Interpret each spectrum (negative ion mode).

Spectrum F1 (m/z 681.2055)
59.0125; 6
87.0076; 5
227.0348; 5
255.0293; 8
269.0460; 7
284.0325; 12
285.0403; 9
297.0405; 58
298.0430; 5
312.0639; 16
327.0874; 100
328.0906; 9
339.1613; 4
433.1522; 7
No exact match. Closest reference: a known compound, COc1cc(-c2cc(=O)c3c(O)cc(OC4OC(COC5OC(C)C(O)C(O)C5O)C(O)C(O)C4O)cc3o2)cc(OC)c1OC ([M+HCOO]- 697.1985), shifted by -15.9949 (-O). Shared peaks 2, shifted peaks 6. That gives C30H36O15 ([M+HCOO]-). The link is tentative. Collision energy 27.5.
Peak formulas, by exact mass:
- 327.0874 C18H15O6-
- 312.0639 C17H12O6-•
- 297.0405 C16H9O6-
- 285.0403 C15H9O6-
- 284.0325 C15H8O6-•
- 269.0460 C15H9O5-

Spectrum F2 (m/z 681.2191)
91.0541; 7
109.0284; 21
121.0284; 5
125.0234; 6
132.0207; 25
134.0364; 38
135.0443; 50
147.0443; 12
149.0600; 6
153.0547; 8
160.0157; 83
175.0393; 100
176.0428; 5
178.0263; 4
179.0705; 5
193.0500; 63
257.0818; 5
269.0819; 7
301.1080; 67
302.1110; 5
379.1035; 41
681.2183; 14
Composition C35H37O14-; not identified further. (p = 0.99). Collision energy 27.5.
Peak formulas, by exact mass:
- 681.2183 C35H37O14- precursor
- 379.1035 C18H19O9-
- 301.1080 C17H17O5-
- 269.0819 C16H13O4-
- 257.0818 C15H13O4-
- 193.0500 C10H9O4-
- 179.0705 C10H11O3-
- 175.0393 C10H7O3-
- 153.0547 C8H9O3-
- 149.0600 C9H9O2-
- 147.0443 C9H7O2-
- 135.0443 C8H7O2-
- 134.0364 C8H6O2-•
- 125.0234 C6H5O3-

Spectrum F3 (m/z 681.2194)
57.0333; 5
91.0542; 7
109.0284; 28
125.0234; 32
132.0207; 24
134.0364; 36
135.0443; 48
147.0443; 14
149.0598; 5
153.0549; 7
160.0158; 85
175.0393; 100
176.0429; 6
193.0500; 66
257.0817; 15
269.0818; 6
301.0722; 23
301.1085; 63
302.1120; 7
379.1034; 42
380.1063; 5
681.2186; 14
Composition C35H37O14-; not identified further. (p = 0.99). Collision energy 27.5.
Peak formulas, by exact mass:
- 681.2186 C35H37O14- precursor
- 379.1034 C18H19O9-
- 301.1085 C17H17O5-
- 301.0722 C16H13O6-
- 269.0818 C16H13O4-
- 257.0817 C15H13O4-
- 193.0500 C10H9O4-
- 175.0393 C10H7O3-
- 153.0549 C8H9O3-
- 149.0598 C9H9O2-
- 147.0443 C9H7O2-
- 135.0443 C8H7O2-
- 134.0364 C8H6O2-•
- 125.0234 C6H5O3-
